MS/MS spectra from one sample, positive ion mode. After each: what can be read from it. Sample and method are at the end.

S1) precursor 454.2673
dominant (> 70 %): [101.071 [C4H9N2O+] 116.071 [C5H10NO2+] 213.123 [C10H17N2O3+] 226.119 [C10H16N3O3+]]
major (30–70 %): [84.044 [C4H6NO+] 86.096 [C5H12N+] 208.108 [C10H14N3O2+] 227.103 [C10H15N2O4+] 229.155 [C11H21N2O3+] 339.203 [C16H27N4O4+ (loss of C5H9NO2)] 436.256 [C21H34N5O5+ (loss of H2O)] 454.267 [C21H36N5O6+ precursor]]
minor (10–30 %): [83.060 [C4H7N2+] 115.087 [C5H11N2O+] 180.113 [C9H14N3O+] 181.097 [C9H13N2O2+] 183.149 [C10H19N2O+] 198.124 [C9H16N3O2+] 209.092 [C10H13N2O3+] 211.144 [C11H19N2O2+] 321.192 [C16H25N4O3+ (loss of C5H11NO3)] 341.182 [C15H25N4O5+ (loss of C6H11NO)]]
trace (≤ 10 %): [98.060 110.072 [C5H8N3+] 126.055 129.066 [C5H9N2O2+] 156.077 196.145 [C10H18N3O+] 197.128 [C10H17N2O2+] 214.155 [C10H20N3O2+] 242.151 244.130 [C10H18N3O4+] 276.170 [C15H22N3O2+ (loss of C6H14N2O4)] 322.177 [C16H24N3O4+ (loss of C5H12N2O2)] 324.155 [C15H22N3O5+ (loss of C6H14N2O)] 357.214]
Annotation?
C21H36N5O6+; most likely C21H35N5O6 as [M+H]+. No structure assigned. (p = 0.93). Observed at 1.8 min.

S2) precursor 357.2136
dominant (> 70 %): [116.071 [C5H10NO2+]]
major (30–70 %): [130.086 [C6H12NO2+] 196.144 [C10H18N3O+ (loss of C6H11NO4)] 197.128 [C10H17N2O2+ (loss of C6H12N2O3)] 214.155 [C10H20N3O2+ (loss of C6H9NO3)] 224.139 [C11H18N3O2+ (loss of C5H11NO3)]]
minor (10–30 %): [83.060 [C4H7N2+] 84.045 [C4H6NO+] 86.096 [C5H12N+] 129.066 [C5H9N2O2+] 141.066 [C6H9N2O2+] 242.150 [C11H20N3O3+ (loss of C5H9NO2)] 339.203 [C16H27N4O4+ (loss of H2O)]]
trace (≤ 10 %): [96.044 101.071 [C4H9N2O+] 113.071 131.118 141.102 152.107 [C9H14NO+] 155.082 169.134 [C9H17N2O+ (loss of C7H12N2O4)] 183.113 185.092 210.076 [C10H12NO4+ (loss of C6H17N3O)] 211.108 225.123 [C11H17N2O3+ (loss of C5H12N2O2)] 226.119 227.102 228.135 229.155 244.129 340.187 357.214 [C16H29N4O5+ precursor]]
Best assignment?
C16H29N4O5+; most likely C16H28N4O5 as [M+H]+. No structure assigned. Likely class: Carboxylic acids and derivatives. (p = 0.99). Observed at 1.7 min.
Ranked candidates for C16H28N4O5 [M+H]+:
  Gln-Leu-Pro, CC(C)CC(NC(=O)C(N)CCC(N)=O)C(=O)N1CCCC1C(=O)O (0.46)
  Gln-Ile-Pro, CCC(C)C(NC(=O)C(N)CCC(N)=O)C(=O)N1CCCC1C(=O)O (0.12)
  not listed (0.42)

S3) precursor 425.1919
dominant (> 70 %): [341.150 [C19H21N2O4+ (loss of CH8O4)] 389.171 [C20H25N2O6+ (loss of 2 H2O)]]
major (30–70 %): [116.071 [C5H10NO2+] 264.123 [C14H18NO4+ (loss of C6H11NO4)]]
minor (10–30 %): [120.081 [C8H10N+] 198.091 [C13H12NO+] 244.097 [C14H14NO3+ (loss of C6H15NO5)] 246.112 [C14H16NO3+ (loss of C6H13NO5)] 263.139 [C14H19N2O3+ (loss of C6H10O5)] 407.181 [C20H27N2O7+ (loss of H2O)]]
trace (≤ 10 %): [86.097 91.054 [C7H7+] 105.070 114.055 [C5H8NO2+] 128.071 129.070 130.065 132.081 [C9H10N+] 143.086 144.081 162.091 [C10H12NO+] 171.080 [C12H11O+] 194.081 [C10H12NO3+] 200.107 202.086 [C12H12NO2+] 210.091 [C14H12NO+] 213.123 [C10H17N2O3+] 228.102 [C14H14NO2+ (loss of C6H15NO6)] 229.110 230.118 242.102 [C11H16NO5+ (loss of C9H13NO3)] 247.120 292.118 353.150 371.161 [C20H23N2O5+ (loss of 3 H2O)] 425.191 [C20H29N2O8+ precursor]]
Best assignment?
C20H29N2O8+; most likely C20H28N2O8 as [M+H]+. No structure assigned. (p = 0.95). Observed at 1.9 min.
Ranked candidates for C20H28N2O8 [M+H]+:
  O=C(CNC(Cc1ccccc1)C(=O)N1CCCC1C(=O)O)C(O)C(O)C(O)CO (in silico) (0.13)
  O=C(O)C1CCCN1C(=O)C(Cc1ccccc1)NCC1(O)OC(CO)C(O)C1O (in silico) (0.04)
  not listed (0.83)

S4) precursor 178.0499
dominant (> 70 %): [150.055 [C8H8NO2+ (loss of CO)]]
major (30–70 %): [178.050 [C9H8NO3+ precursor]]
minor (10–30 %): [122.060 [C7H8NO+ (loss of C2O2)]]
trace (≤ 10 %): [95.049 [C6H7O+ (loss of C3HNO2)] 123.044 135.031 141.055]
Identity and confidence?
C9H8NO3+; most likely C9H7NO3 as [M+H]+. No structure assigned. (p = 0.82). Observed at 2.0 min.
Ranked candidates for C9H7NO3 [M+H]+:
  5-Methoxyisatin, COc1ccc2c(c1)C(=O)C(=O)N2 (0.18)
  not listed (0.82)

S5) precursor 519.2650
dominant (> 70 %): [116.071 [C5H10NO2+]]
major (30–70 %): [340.187 [C16H26N3O5+ (loss of C6H13NO5)]]
minor (10–30 %): [84.044 [C4H6NO+] 86.096 [C5H12N+] 101.071 [C4H9N2O+] 126.055 [C6H8NO2+] 129.066 [C5H9N2O2+] 143.082 [C6H11N2O2+] 196.144 [C10H18N3O+] 197.128 [C10H17N2O2+] 214.155 [C10H20N3O2+] 221.128 [C12H17N2O2+] 224.139 [C11H18N3O2+] 238.155 [C12H20N3O2+] 239.139 [C12H19N2O3+] 242.150 [C11H20N3O3+] 256.165 [C12H22N3O3+] 263.140 [C14H19N2O3+] 266.149 [C13H20N3O3+] 284.160 [C13H22N3O4+] 323.160 [C16H23N2O5+ (loss of C6H16N2O5)] 339.203 [C16H27N4O4+ (loss of C6H12O6)] 350.171 [C19H26O6+•] 368.182 [C17H26N3O6+ (loss of C5H13NO4)] 399.224]
trace (≤ 10 %): [85.029 [C4H5O2+] 153.066 [C7H9N2O2+] 192.065 [C10H10NO3+] 227.103 [C10H15N2O4+] 229.155 [C11H21N2O3+] 267.134 [C13H19N2O4+] 292.165 [C15H22N3O3+] 295.165 [C15H23N2O4+] 320.160 381.213 435.224]
Identity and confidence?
C22H39N4O10+; most likely C22H38N4O10 as [M+H]+. No structure assigned. (p = 0.94). Observed at 1.9 min.

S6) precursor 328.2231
dominant (> 70 %): [215.139 [C10H19N2O3+ (loss of C6H11NO)]]
minor (10–30 %): [86.096 [C5H12N+] 183.149 [C10H19N2O+ (loss of C6H11NO3)] 211.144 [C11H19N2O2+ (loss of C5H11NO2)] 328.223 [C16H30N3O4+ precursor]]
trace (≤ 10 %): [98.060 116.071 118.086 126.055 169.134 [C9H17N2O+ (loss of C7H13NO3)] 197.128 229.155 [C11H21N2O3+ (loss of C5H9NO)]]
What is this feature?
C16H30N3O4+; most likely C16H29N3O4 as [M+H]+. No structure assigned. (p = 1.00). Observed at 1.9 min.
Ranked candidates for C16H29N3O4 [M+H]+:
  Ile-Pro-Val, CCC(C)C(N)C(=O)N1CCCC1C(=O)NC(C(=O)O)C(C)C (0.45)
  Leu-Pro-Val, CC(C)CC(N)C(=O)N1CCCC1C(=O)NC(C(=O)O)C(C)C (0.07)
  not listed (0.48)

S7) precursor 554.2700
dominant (> 70 %): [230.139 [C11H20NO4+] 470.229 [C25H32N3O6+ (loss of CH8O4)]]
major (30–70 %): [164.107 [C10H14NO+] 212.128 [C11H18NO3+] 261.159 [C15H21N2O2+] 327.170 [C19H23N2O3+] 518.250 [C26H36N3O8+ (loss of 2 H2O)]]
minor (10–30 %): [86.096 [C5H12N+] 194.118 [C11H16NO2+] 279.133 [C14H19N2O4+] 280.118 [C14H18NO5+] 291.169 [C16H23N2O3+] 309.180 [C16H25N2O4+] 355.164 [C17H25NO7+•] 500.239 [C26H34N3O7+ (loss of 3 H2O)] 536.261 [C26H38N3O9+ (loss of H2O)]]
trace (≤ 10 %): [81.033 [C5H5O+] 116.071 [C5H10NO2+] 136.076 [C8H10NO+] 138.055 [C7H8NO2+] 152.070 [C8H10NO2+] 196.133 [C11H18NO2+] 213.124 [C10H17N2O3+] 214.086 [C13H12NO2+] 244.129 [C10H18N3O4+] 248.150 [C11H22NO5+] 259.108 [C14H15N2O3+] 289.154 [C16H21N2O3+] 307.164 [C16H23N2O4+] 333.145 [C17H21N2O5+] 357.147 357.180 [C20H25N2O4+ (loss of C6H15NO6)] 375.192 [C20H27N2O5+ (loss of C6H13NO5)] 392.217 [C20H30N3O5+ (loss of C6H10O5)] 405.165 [C20H25N2O7+ (loss of C6H15NO3)] 554.271 [C26H40N3O10+ precursor]]
What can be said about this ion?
C26H40N3O10+; most likely C26H39N3O10 as [M+H]+. No structure assigned. (p = 0.91). Observed at 2.0 min.
Ranked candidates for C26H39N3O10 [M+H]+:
  CC(C)CC(NCC(=O)C(O)C(O)C(O)CO)C(=O)N1CCCC1C(=O)NC(Cc1ccc(O)cc1)C(=O)O (in silico) (0.09)
  CCC(C)C(NCC(=O)C(O)C(O)C(O)CO)C(=O)N1CCCC1C(=O)NC(Cc1ccc(O)cc1)C(=O)O (in silico) (0.05)
  not listed (0.86)

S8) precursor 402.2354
dominant (> 70 %): [84.045 [C4H6NO+] 86.097 [C5H12N+] 146.118 [C7H16NO2+]]
major (30–70 %): [83.061 [C4H7N2+] 128.082 [C5H10N3O+] 129.066 [C5H9N2O2+] 211.119 [C9H15N4O2+ (loss of C8H17NO4)] 239.114 [C10H15N4O3+ (loss of C7H17NO3)] 240.098 [C10H14N3O4+ (loss of C7H18N2O2)] 384.224 [C17H30N5O5+ (loss of H2O)]]
minor (10–30 %): [101.071 [C4H9N2O+] 146.092 [C5H12N3O2+] 195.077 [C9H11N2O3+] 197.128 [C10H17N2O2+] 212.103 [C9H14N3O3+ (loss of C8H18N2O3)] 257.124 [C10H17N4O4+ (loss of C7H15NO2)] 257.150 [C12H21N2O4+ (loss of C5H11N3O2)] 367.199 [C17H27N4O5+ (loss of H2O + NH3)]]
trace (≤ 10 %): [87.100 98.060 110.072 [C5H8N3+] 116.070 [C5H10NO2+] 130.050 156.077 [C6H10N3O2+] 168.076 177.055 [C10H9O3+] 183.150 223.071 225.124 256.165 [C12H22N3O3+ (loss of C5H10N2O3)] 288.202 [C12H26N5O3+ (loss of C5H6O3)] 289.205 308.160 [C15H22N3O4+ (loss of C2H10N2O2)] 368.182 385.208 [C17H29N4O6+ (loss of NH3)] 402.239 [C17H32N5O6+ precursor]]
Which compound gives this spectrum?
C17H32N5O6+; most likely C17H31N5O6 as [M+H]+. No structure assigned. (p = 1.00). Observed at 1.9 min.
Ranked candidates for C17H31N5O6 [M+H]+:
  COC(=O)C(CC(C)C)NC(=O)C(CCC(N)=O)NC(=O)C(N)CCC(N)=O (in silico) (0.13)
  CCC(C)C(NC(=O)C(CCC(N)=O)NC(=O)C(N)CCC(N)=O)C(=O)OC (in silico) (0.03)
  not listed (0.84)

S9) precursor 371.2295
dominant (> 70 %): [258.145 [C11H20N3O4+ (loss of C6H11NO)]]
major (30–70 %): [86.096 [C5H12N+] 161.092 [C6H13N2O3+]]
minor (10–30 %): [144.066 [C6H10NO3+] 183.149 [C10H19N2O+ (loss of C7H12N2O4)] 211.144 [C11H19N2O2+ (loss of C6H12N2O3)] 241.118 [C11H17N2O4+ (loss of C6H14N2O)] 371.229 [C17H31N4O5+ precursor]]
trace (≤ 10 %): [84.044 [C4H6NO+] 98.060 101.071 115.087 116.071 126.055 130.086 [C6H12NO2+] 131.118 [C6H15N2O+] 143.081 146.060 177.055 179.061 208.097 215.138 225.124 226.119 240.135 242.150 [C11H20N3O3+ (loss of C6H11NO2)]]
Which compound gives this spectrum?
C17H31N4O5+; most likely C17H30N4O5 as [M+H]+. No structure assigned. (p = 0.99). Observed at 1.7 min.
Ranked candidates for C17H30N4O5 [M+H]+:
  COC(=O)C(CCC(N)=O)NC(=O)C1CCCN1C(=O)C(N)CC(C)C (in silico) (0.06)
  CCC(C)C(N)C(=O)N1CCCC1C(=O)NC(CCC(N)=O)C(=O)OC (in silico) (0.06)
  not listed (0.88)

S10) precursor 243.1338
dominant (> 70 %): [86.096 [C5H12N+ (loss of C6H7NO4)]]
major (30–70 %): [84.045 [C4H6NO+ (loss of C7H13NO3)] 132.102 [C6H14NO2+ (loss of C5H5NO2)] 197.129 [C10H17N2O2+ (loss of CH2O2)]]
minor (10–30 %): [243.134 [C11H19N2O4+ precursor]]
trace (≤ 10 %): [113.071 129.066 [C5H9N2O2+ (loss of C6H10O2)] 130.086 141.066 [C6H9N2O2+ (loss of C5H10O2)] 152.107 225.123]
Which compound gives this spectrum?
C11H19N2O4+; most likely C11H18N2O4 as [M+H]+. No structure assigned. (p = 0.83). Observed at 2.0 min.
Ranked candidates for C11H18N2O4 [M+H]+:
  3-(5-butan-2-yl-3,6-dioxopiperazin-2-yl)propanoic acid, CCC(C)C1NC(=O)C(CCC(=O)O)NC1=O (0.04)
  PyroglutamylIsoleucine, CCC(C)C(NC(=O)C1CCC(=O)N1)C(=O)O (0.04)
  Pyroglutamylleucine, CC(C)CC(NC(=O)C1CCC(=O)N1)C(=O)O (0.04)
  not listed (0.88)

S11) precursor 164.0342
dominant (> 70 %): [80.050 [C5H6N+ (loss of C3O3)] 164.034 [C8H6NO3+ precursor]]
major (30–70 %): [136.039 [C7H6NO2+ (loss of CO)]]
trace (≤ 10 %): [81.034 90.034 92.049 108.044 [C6H6NO+ (loss of C2O2)] 111.044 119.036]
What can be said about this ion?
Composition C8H6NO3+; not identified further. (p = 1.00). Observed at 1.7 min.

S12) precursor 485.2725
dominant (> 70 %): [208.108 [C10H14N3O2+]]
major (30–70 %): [84.044 [C4H6NO+] 86.096 [C5H12N+] 101.071 [C4H9N2O+] 116.071 [C5H10NO2+] 129.066 [C5H9N2O2+] 180.113 [C9H14N3O+] 181.097 [C9H13N2O2+] 239.114 240.098 [C10H14N3O4+] 242.150 [C11H20N3O3+] 243.134 [C11H19N2O4+] 257.124 [C10H17N4O4+] 337.150 [C15H21N4O5+ (loss of C6H16N2O2)] 467.261 [C21H35N6O6+ (loss of H2O)]]
minor (10–30 %): [83.060 [C4H7N2+] 128.082 [C5H10N3O+] 132.102 [C6H14NO2+] 146.092 [C5H12N3O2+] 191.081 [C10H11N2O2+] 195.076 [C9H11N2O3+] 197.128 [C10H17N2O2+] 209.092 [C10H13N2O3+] 211.119 [C9H15N4O2+] 212.103 [C9H14N3O3+] 229.155 [C11H21N2O3+] 260.160 [C11H22N3O4+] 325.187 [C15H25N4O4+ (loss of C6H12N2O3)] 352.199 [C16H26N5O4+ (loss of C5H11NO3)] 353.182 [C16H25N4O5+ (loss of C5H12N2O2)] 354.177 [C15H24N5O5+ (loss of C6H13NO2)] 370.209 [C16H28N5O5+ (loss of C5H9NO2)] 485.277 [C21H37N6O7+ precursor]]
trace (≤ 10 %): [161.092 [C6H13N2O3+] 207.100 226.119 [C10H16N3O3+]]
Which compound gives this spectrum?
C21H37N6O7+; most likely C21H36N6O7 as [M+H]+. No structure assigned. (p = 0.93). Observed at 1.7 min.

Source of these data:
Organism: Zea mays, Bacillus subtilis
MS platform: Q-Exactive
Preparation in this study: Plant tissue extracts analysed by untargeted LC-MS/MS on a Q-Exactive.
Time: time point T3
Material: seed
Dataset: Corn Time Laps II
